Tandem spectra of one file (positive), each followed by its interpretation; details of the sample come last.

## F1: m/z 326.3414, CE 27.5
LARGE, above 25% of base peak: m/z 326.3409 [precursor]
SMALL, below 25%: m/z 284.2937 [C18H38NO+ loss of C3H6] / 155.8557 / 144.1377 [C8H18NO+] / 116.1069 [C6H14NO+] / 102.0912 [C5H12NO+] / 88.0753 [C4H10NO+] / 77.9434 / 74.0599 [C3H8NO+] / 71.0853 [C5H11+] / 69.0701 [C5H9+] / 60.0808 [C3H10N+] / 57.0701 [C4H9+]
Call: Ion C21H44NO+, likely [M+H]+ of C21H43NO; structure open. Class: Fatty Acyls.
Ranked candidates for C21H43NO [M+H]+: N-propyloctadecanamide, CCCCCCCCCCCCCCCCCC(=O)NCCC 0.30; none of these 0.70

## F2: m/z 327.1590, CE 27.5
LARGE, above 25% of base peak: m/z 163.0750 [C10H11O2+] / 137.0595 [C8H9O2+]
SMALL, below 25%: m/z 327.1576 [precursor] / 295.1318 [C19H19O3+ loss of CH4O] / 151.0752 [C9H11O2+] / 145.0644 [C10H9O+] / 135.0801 [C9H11O+] / 133.0646 [C9H9O+] / 131.0489 [C9H7O+] / 122.0360 [C7H6O2+•] / 121.0646 [C8H9O+] / 105.0697 [C8H9+] / 103.0540 [C8H7+] / 91.0541 [C7H7+]
Call: Ion formula C20H23O4+; adduct and structure open.
Ranked candidates: Secoisolariciresinol, COc1cc(CC(CO)C(CO)Cc2ccc(O)c(OC)c2)ccc1O as [M+H-2H2O]+ 0.30; COc1ccc2c(c1)CC(C1COc3ccc(OC)cc3C1)CO2 as [M+H]+ 0.03; none of these 0.67

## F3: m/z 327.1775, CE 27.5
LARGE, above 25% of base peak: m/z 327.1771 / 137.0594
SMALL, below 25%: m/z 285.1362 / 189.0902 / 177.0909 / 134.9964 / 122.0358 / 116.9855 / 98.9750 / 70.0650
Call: No confident match or formula.

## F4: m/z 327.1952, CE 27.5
LARGE, above 25% of base peak: m/z 253.1584 [C18H21O+ loss of C3H6O2] / 238.1341 [C17H18O+•] / 223.1116 [C16H15O+] / 213.1269 [C15H17O+] / 211.1112 [C15H15O+] / 198.1044 [C14H14O+•] / 197.0957 [C14H13O+] / 185.0956 [C13H13O+] / 184.0877 [C13H12O+•]
SMALL, below 25%: m/z 327.1931 [precursor] / 295.1688 [C20H23O2+ loss of CH4O] / 285.1847 [C19H25O2+ loss of C2H2O] / 267.1736 [C19H23O+ loss of C2H4O2] / 241.1212 [C16H17O2+ loss of C5H10O] / 225.1637 [C17H21+] / 225.1270 [C16H17O+] / 210.1402 [C16H18+•] / 209.0964 [C15H13O+] / 199.1116 [C14H15O+] / 183.1161 [C14H15+] / 183.0794 [C13H11O+] / 171.0795 [C12H11O+] / 119.0856 [C9H11+] / 113.0593 [C6H9O2+] / 83.0488 [C5H7O+] / 69.0698 [C5H9+] / 57.0700 [C4H9+] / 55.0544 [C4H7+]
Call: Ion formula C21H27O3+; adduct and structure open.

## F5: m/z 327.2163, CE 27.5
LARGE, above 25% of base peak: m/z 309.2051 [C18H29O4+ loss of H2O] / 291.1949 / 125.0958 [C8H13O+] / 123.0799 [C8H11O+] / 119.0854 [C9H11+] / 107.0854 [C8H11+] / 97.1010 [C7H13+] / 95.0853 [C7H11+] / 93.0697 [C7H9+] / 83.0853 [C6H11+] / 83.0490 [C5H7O+] / 81.0697 [C6H9+] / 79.0540 [C6H7+] / 69.0699 [C5H9+] / 67.0542 [C5H7+] / 55.0545 [C4H7+] / 55.0181 [C3H3O+]
SMALL, below 25%: m/z 273.1849 / 189.1117 / 163.1117 [C11H15O+] / 145.1010 [C11H13+] / 137.0960 [C9H13O+] / 111.0438 / 109.1009 [C8H13+] / 105.0698 [C8H9+] / 95.0489 [C6H7O+] / 91.0540 [C7H7+] / 81.0333 [C5H5O+]
Call: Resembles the [M+H-H2O]+ spectrum of FA 18:3;O2 (m/z 293.2111); the precursor differs by +H2O2. That gives C18H31O5+. Suggests two hydroxyls across a double bond. The scaffold is a hypothesis.

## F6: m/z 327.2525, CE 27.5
LARGE, above 25% of base peak: m/z 309.2417 [C19H33O3+ loss of H2O] / 95.0852 [C7H11+] / 93.0695 [C7H9+] / 81.0696 [C6H9+] / 71.0854 [C5H11+] / 67.0542 [C5H7+]
SMALL, below 25%: m/z 291.2309 [C19H31O2+ loss of 2 H2O] / 190.9625 / 172.9518 / 165.1272 [C11H17O+] / 133.1010 [C10H13+] / 121.1013 [C9H13+] / 119.0852 [C9H11+] / 109.1007 [C8H13+] / 109.0645 [C7H9O+] / 107.0853 [C8H11+] / 105.0698 [C8H9+] / 99.0803 [C6H11O+] / 97.1009 [C7H13+] / 97.0646 [C6H9O+] / 91.0540 [C7H7+] / 83.0852 [C6H11+] / 79.0540 [C6H7+] / 69.0698 [C5H9+] / 57.0699 [C4H9+] / 55.0545 [C4H7+]
Call: Ion formula C19H35O4+; adduct and structure open.

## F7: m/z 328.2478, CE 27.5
LARGE, above 25% of base peak: m/z 119.0854 [C9H11+] / 109.1011 [C8H13+] / 107.0853 [C8H11+] / 105.0697 [C8H9+] / 95.0853 [C7H11+] / 95.0489 [C6H7O+] / 93.0697 [C7H9+] / 91.0540 [C7H7+] / 81.0697 [C6H9+] / 79.0541 [C6H7+] / 67.0543 [C5H7+] / 55.0545 [C4H7+]
SMALL, below 25%: m/z 275.2002 [C18H27O2+ loss of 2 H2O + NH3] / 173.1172 [C9H17O3+] / 147.1164 [C11H15+] / 145.1010 [C11H13+] / 137.0958 [C9H13O+] / 133.1008 [C10H13+] / 131.0849 [C10H11+] / 121.1012 [C9H13+] / 117.0696 [C9H9+] / 98.9839 / 97.1012 [C7H13+] / 97.0646 [C6H9O+] / 83.0854 [C6H11+] / 83.0491 [C5H7O+] / 81.0332 [C5H5O+] / 69.0698 [C5H9+]
Call: Ion C18H34NO4+, likely [M+NH4]+ of C18H30O4; structure open.

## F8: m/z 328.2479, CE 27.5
LARGE, above 25% of base peak: m/z 275.1998 [C18H27O2+ loss of 2 H2O + NH3] / 107.0852 [C8H11+] / 105.0697 [C8H9+] / 97.1009 [C7H13+] / 95.0852 [C7H11+] / 93.0696 [C7H9+] / 81.0697 [C6H9+] / 79.0540 [C6H7+] / 69.0698 [C5H9+] / 67.0542 [C5H7+] / 55.0545 [C4H7+]
SMALL, below 25%: m/z 293.2114 [C18H29O3+ loss of H2O + NH3] / 189.1119 [C9H17O4+] / 149.0962 [C10H13O+] / 147.1165 [C11H15+] / 135.1161 [C10H15+] / 133.1011 [C10H13+] / 125.0960 [C8H13O+] / 121.1008 [C9H13+] / 119.0851 [C9H11+] / 109.1011 [C8H13+] / 109.0648 [C7H9O+] / 97.0642 [C6H9O+] / 95.0491 [C6H7O+] / 91.0538 [C7H7+] / 83.0854 [C6H11+] / 83.0490 [C5H7O+] / 55.0181 [C3H3O+]
Call: Ion formula C18H34NO4+; adduct and structure open.

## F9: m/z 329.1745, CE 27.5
LARGE, above 25% of base peak: m/z 151.0753 [C9H11O2+] / 137.0960 [C9H13O+] / 123.0803 [C8H11O+] / 91.0542 [C7H7+] / 67.0543 [C5H7+]
SMALL, below 25%: m/z 173.0958 [C12H13O+] / 165.0915 [C10H13O2+] / 161.0947 / 159.0806 [C11H11O+] / 149.0963 [C10H13O+] / 147.0806 [C10H11O+] / 145.1010 [C11H13+] / 135.0802 [C9H11O+] / 133.1011 [C10H13+] / 131.0849 [C10H11+] / 121.0647 [C8H9O+] / 119.0855 [C9H11+] / 117.0697 [C9H9+] / 109.0646 [C7H9O+] / 107.0855 [C8H11+] / 105.0698 [C8H9+] / 95.0852 [C7H11+] / 95.0491 [C6H7O+] / 93.0697 [C7H9+] / 83.0490 [C5H7O+] / 81.0698 [C6H9+] / 79.0541 [C6H7+] / 55.0545 [C4H7+]
Call: Ion formula C20H25O4+; adduct and structure open.

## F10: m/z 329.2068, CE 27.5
LARGE, above 25% of base peak: m/z 329.2058 [precursor] / 137.0958 [C9H13O+] / 109.1010 [C8H13+] / 84.0806 [C5H10N+] / 70.0651 [C4H8N+]
SMALL, below 25%: m/z 293.1852 [C16H25N2O3+ loss of 2 H2O] / 165.0906 [C10H13O2+] / 147.1129 [C6H15N2O2+] / 137.0596 [C8H9O2+] / 136.0755 [C8H10NO+] / 130.0861 [C6H12NO2+] / 129.1020 [C6H13N2O+] / 119.0489 [C8H7O+] / 110.0711 / 95.0854 [C7H11+] / 95.0489 [C6H7O+] / 93.0698 [C7H9+] / 91.0540 [C7H7+] / 86.0962 [C5H12N+] / 81.0697 [C6H9+] / 72.0806 [C4H10N+] / 71.0684 / 67.0543 [C5H7+] / 55.0545 [C4H7+]
Call: Ion C16H29N2O5+, likely [M+H]+ of C16H28N2O5; structure open.

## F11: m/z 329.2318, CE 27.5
LARGE, above 25% of base peak: m/z 311.2210 [C18H31O4+ loss of H2O] / 293.2104 [C18H29O3+ loss of 2 H2O] / 125.0957 [C8H13O+] / 107.0853 [C8H11+] / 97.1010 [C7H13+] / 95.0490 / 93.0697 [C7H9+] / 91.0540 [C7H7+] / 83.0854 [C6H11+] / 81.0697 [C6H9+] / 79.0540 [C6H7+] / 67.0543 [C5H7+] / 55.0545 [C4H7+]
SMALL, below 25%: m/z 275.1985 / 189.1120 [C9H17O4+] / 163.1114 / 119.0853 [C9H11+] / 111.0438 [C6H7O2+] / 109.1011 [C8H13+] / 105.0697 [C8H9+] / 99.0802 [C6H11O+] / 95.0855 [C7H11+] / 83.0488 [C5H7O+] / 81.0332 / 71.0854 [C5H11+] / 69.0698 [C5H9+] / 69.0334 [C4H5O+] / 55.0181 [C3H3O+]
Call: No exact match. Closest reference: FA 18:2;O ([M+H]+ 297.2424), shifted by +31.9898 (+O2). Formula C18H32O5, [M+H]+. The scaffold is a hypothesis.

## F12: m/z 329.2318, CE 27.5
LARGE, above 25% of base peak: m/z 293.2087 / 173.1172 [C9H17O3+] / 157.1223 [C9H17O2+] / 139.1115 [C9H15O+] / 109.1011 [C8H13+] / 99.0802 [C6H11O+] / 95.0853 [C7H11+] / 93.0697 [C7H9+] / 91.0541 [C7H7+] / 83.0489 [C5H7O+] / 81.0698 [C6H9+] / 79.0541 [C6H7+] / 71.0855 [C5H11+] / 69.0700 [C5H9+] / 67.0543 [C5H7+] / 55.0545 [C4H7+]
SMALL, below 25%: m/z 311.2214 [C18H31O4+ loss of H2O] / 151.1115 [C10H15O+] / 133.1011 [C10H13+] / 109.0647 [C7H9O+] / 107.0856 [C8H11+] / 97.1010 [C7H13+] / 97.0647 [C6H9O+] / 95.0488 [C6H7O+] / 83.0857 [C6H11+] / 71.0491 [C4H7O+] / 57.0701 [C4H9+] / 55.0183 [C3H3O+]
Call: Ion formula C18H33O5+; adduct and structure open.

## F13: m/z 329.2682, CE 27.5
LARGE, above 25% of base peak: m/z 237.2206 [C16H29O+ loss of C3H8O3] / 219.2107 [C16H27+] / 135.1166 [C10H15+] / 121.1011 [C9H13+] / 109.1013 [C8H13+] / 107.0851 [C8H11+] / 97.1009 [C7H13+] / 95.0853 [C7H11+] / 93.0699 [C7H9+] / 83.0853 [C6H11+] / 81.0697 [C6H9+] / 79.0540 [C6H7+] / 69.0698 [C5H9+] / 67.0542 [C5H7+] / 57.0700 [C4H9+] / 55.0545 [C4H7+]
SMALL, below 25%: m/z 311.2581 / 273.0027 / 149.1324 [C11H17+] / 123.1168 [C9H15+] / 97.0646 [C6H9O+] / 91.0539 [C7H7+] / 88.0757 / 85.1011 [C6H13+] / 71.0855 [C5H11+] / 70.0652 / 57.0336 [C3H5O+] / 55.0182
Call: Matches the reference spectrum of MG 16:1: C19H36O4, ion [M+H]+.

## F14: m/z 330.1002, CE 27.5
LARGE, above 25% of base peak: m/z 177.0542 [C10H9O3+] / 167.0699 [C9H11O3+] / 149.0597 [C9H9O2+] / 137.0791 / 136.0755 [C8H10NO+] / 131.0489 [C9H7O+] / 119.0489 [C8H7O+] / 91.0540 [C7H7+] / 86.0962 [C5H12N+] / 84.0806 [C5H10N+] / 72.0807 [C4H10N+] / 70.0651 [C4H8N+]
SMALL, below 25%: m/z 312.0897 [C14H18NO5S+ loss of H2O] / 241.0524 [C11H13O4S+ loss of C3H7NO2] / 209.0800 [C11H13O4+] / 209.0262 [C10H9O3S+] / 185.1645 / 159.0439 [C10H7O2+] / 153.0366 [C8H9OS+] / 151.0207 [C8H7OS+] / 129.1019 / 121.0647 [C8H9O+] / 120.0805 [C8H10N+] / 110.0710 / 107.0488 [C7H7O+] / 103.0540 [C8H7+] / 92.0573 / 84.0443 [C4H6NO+]
Call: Ion C14H20NO6S+, likely [M+H]+ of C14H19NO6S; structure open.

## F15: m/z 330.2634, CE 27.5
LARGE, above 25% of base peak: m/z 277.2156 [C18H29O2+ loss of 2 H2O + NH3] / 135.1167 [C10H15+] / 121.1010 [C9H13+] / 119.0854 [C9H11+] / 109.1009 [C8H13+] / 107.0853 [C8H11+] / 105.0699 [C8H9+] / 95.0853 [C7H11+] / 93.0697 [C7H9+] / 91.0540 [C7H7+] / 83.0854 [C6H11+] / 81.0697 [C6H9+] / 79.0541 [C6H7+] / 69.0698 [C5H9+] / 67.0543 [C5H7+] / 55.0545 [C4H7+]
SMALL, below 25%: m/z 295.2252 [C18H31O3+ loss of H2O + NH3] / 159.1164 [C12H15+] / 149.1318 [C11H17+] / 147.1162 [C11H15+] / 145.1011 [C11H13+] / 133.1009 [C10H13+] / 131.0849 [C10H11+] / 117.0694 [C9H9+] / 111.0800 [C7H11O+] / 97.0644 [C6H9O+] / 95.0488 [C6H7O+] / 55.0180 [C3H3O+]
Call: Ion formula C18H36NO4+; adduct and structure open. Class: Fatty Acyls.

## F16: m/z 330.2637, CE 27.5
LARGE, above 25% of base peak: m/z 109.1011 [C8H13+] / 95.0853 [C7H11+] / 93.0697 [C7H9+] / 91.0541 [C7H7+] / 81.0697 [C6H9+] / 79.0541 [C6H7+] / 69.0699 [C5H9+] / 67.0543 [C5H7+] / 55.0545 [C4H7+]
SMALL, below 25%: m/z 295.2264 [C18H31O3+ loss of H2O + NH3] / 277.2158 [C18H29O2+ loss of 2 H2O + NH3] / 173.1171 [C9H17O3+] / 133.1007 [C10H13+] / 121.1009 [C9H13+] / 119.0854 [C9H11+] / 111.0802 [C7H11O+] / 107.0855 [C8H11+] / 105.0697 [C8H9+] / 97.1012 [C7H13+] / 97.0645 [C6H9O+] / 95.0492 [C6H7O+] / 83.0855 [C6H11+] / 83.0491 [C5H7O+] / 81.0334 [C5H5O+] / 71.0491 [C4H7O+] / 57.0700 [C4H9+] / 57.0337 [C3H5O+] / 55.0181 [C3H3O+]
Call: Ion formula C18H36NO4+; adduct and structure open.

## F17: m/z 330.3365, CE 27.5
LARGE, above 25% of base peak: m/z 330.3360 [precursor] / 88.0756
SMALL, below 25%: m/z 312.3252 [C20H42NO+ loss of H2O] / 106.0861 / 102.0912 / 71.0854 [C5H11+] / 70.0651 / 57.0701 [C4H9+]
Call: Ion formula C20H44NO2+; adduct and structure open.

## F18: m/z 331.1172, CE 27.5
LARGE, above 25% of base peak: m/z 272.1038 [C16H16O4+•] / 244.1088 [C15H16O3+•]
SMALL, below 25%: m/z 331.1172 [precursor] / 303.1219 [C17H19O5+ loss of CO] / 261.0754 [C14H13O5+ loss of C4H6O] / 243.1006 [C15H15O3+ loss of C3H4O3] / 239.1061 [C16H15O2+ loss of C2H4O4] / 229.0858 [C14H13O3+] / 211.0755 [C14H11O2+] / 201.0908 [C13H13O2+] / 187.0751 [C12H11O2+] / 175.0752 [C11H11O2+]
Call: Ion C18H19O6+, likely [M+H]+ of C18H18O6; structure open.
Ranked candidates for C18H18O6 [M+H]+: 1,3,9,11-tetramethoxy-7H-benzo[d][2]benzoxepin-5-one, COc1cc2c(c(OC)c1)-c1c(OC)cc(OC)cc1C(=O)OC2 0.15; Phaeochromycin B, CCCc1cc(O)c2c(c1-c1cc(O)cc(=O)o1)CC(O)CC2=O 0.12; Samaderin A, CC1=CC(=O)C2(C)C1=CC(=O)C13COC4(C)C(OC(=O)C41)C(O)C23 0.05; none of these 0.68

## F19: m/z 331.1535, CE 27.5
LARGE, above 25% of base peak: m/z 287.1281 [C17H19O4+ loss of C2H4O] / 268.1721 / 227.1061 [C15H15O2+] / 210.1849 / 195.0808 [C14H11O+] / 167.0850 [C13H11+] / 151.0753 [C9H11O2+] / 137.0594 [C8H9O2+] / 119.0487 [C8H7O+] / 97.0104 / 95.0854 [C7H11+] / 91.0539 [C7H7+] / 81.0698 [C6H9+]
SMALL, below 25%: m/z 314.1770 / 255.1003 [C16H15O3+ loss of C3H8O2] / 253.1216 [C17H17O2+ loss of C2H6O3] / 253.0850 [C16H13O3+ loss of C3H10O2] / 225.0909 [C15H13O2+] / 210.0666 [C14H10O2+•] / 189.0906 [C12H13O2+] / 165.0698 [C13H9+] / 161.0597 [C10H9O2+] / 129.0695 [C10H9+] / 95.0488 [C6H7O+] / 93.0696 [C7H9+] / 79.0540 [C6H7+] / 67.0541 [C5H7+] / 55.0544 [C4H7+]
Call: Ion C19H23O5+, likely [M+H]+ of C19H22O5; structure open.

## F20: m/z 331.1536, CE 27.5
LARGE, above 25% of base peak: m/z 287.1271 [C17H19O4+ loss of C2H4O] / 255.1011 [C16H15O3+ loss of C3H8O2] / 227.1060 [C15H15O2+] / 195.0800 [C14H11O+] / 167.0852 [C13H11+] / 151.0752 [C9H11O2+] / 137.0594 [C8H9O2+] / 119.0488 [C8H7O+] / 91.0540 [C7H7+]
SMALL, below 25%: m/z 313.1438 [C19H21O4+ loss of H2O] / 285.1116 [C17H17O4+ loss of C2H6O] / 253.1215 [C17H17O2+ loss of C2H6O3] / 253.0858 [C16H13O3+ loss of C3H10O2] / 225.0902 [C15H13O2+] / 223.0750 / 221.0948 [C16H13O+] / 221.0599 / 210.0672 [C14H10O2+•] / 193.1006 [C15H13+] / 193.0649 / 189.0908 [C12H13O2+] / 178.0771 [C14H10+•] / 165.0695 [C13H9+] / 163.0748 [C10H11O2+] / 161.0594 [C10H9O2+] / 157.0645 [C11H9O+] / 129.0697 [C10H9+] / 122.0360 [C7H6O2+•]
Call: Ion formula C19H23O5+; adduct and structure open.

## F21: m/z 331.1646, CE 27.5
LARGE, above 25% of base peak: m/z 120.0805 [C8H10N+]
SMALL, below 25%: m/z 166.0860 [C9H12NO2+] / 103.0540 [C8H7+]
Call: Ion formula C18H23N2O4+; adduct and structure open. Class: Carboxylic acids and derivatives.
Ranked candidates for C9H11NO2 [2M+H]+: Phenylalanine, NC(Cc1ccccc1)C(=O)O 0.30; none of these 0.70

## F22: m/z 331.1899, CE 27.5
LARGE, above 25% of base peak: m/z 313.1790 [C20H25O3+ loss of H2O] / 213.1267 [C15H17O+] / 171.1164 [C13H15+] / 169.1005 [C13H13+] / 157.1012 [C12H13+] / 155.0851 [C12H11+] / 143.0856 [C11H11+]
SMALL, below 25%: m/z 331.1894 [precursor] / 271.1691 [C18H23O2+ loss of C2H4O2] / 253.1579 [C18H21O+ loss of C2H6O3] / 209.1323 [C16H17+] / 195.1162 [C15H15+] / 185.1319 [C14H17+] / 183.1165 [C14H15+] / 170.1082 [C13H14+•] / 156.0932 [C12H12+•] / 154.0775 [C12H10+•] / 145.1009 [C11H13+] / 142.0772 [C11H10+•] / 131.0852 [C10H11+] / 129.0695 [C10H9+] / 107.0852 [C8H11+] / 105.0692 [C8H9+] / 93.0695 [C7H9+] / 91.0539 [C7H7+] / 81.0697 [C6H9+] / 56.9649 / 55.0545 [C4H7+]
Call: Ion formula C20H27O4+; adduct and structure open.

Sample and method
Species named by the depositors: Manihot esculenta
MS platform: Q Exactive
Project: Reference metabolome of Manihot esculenta, several tissues, redundant spectra removed
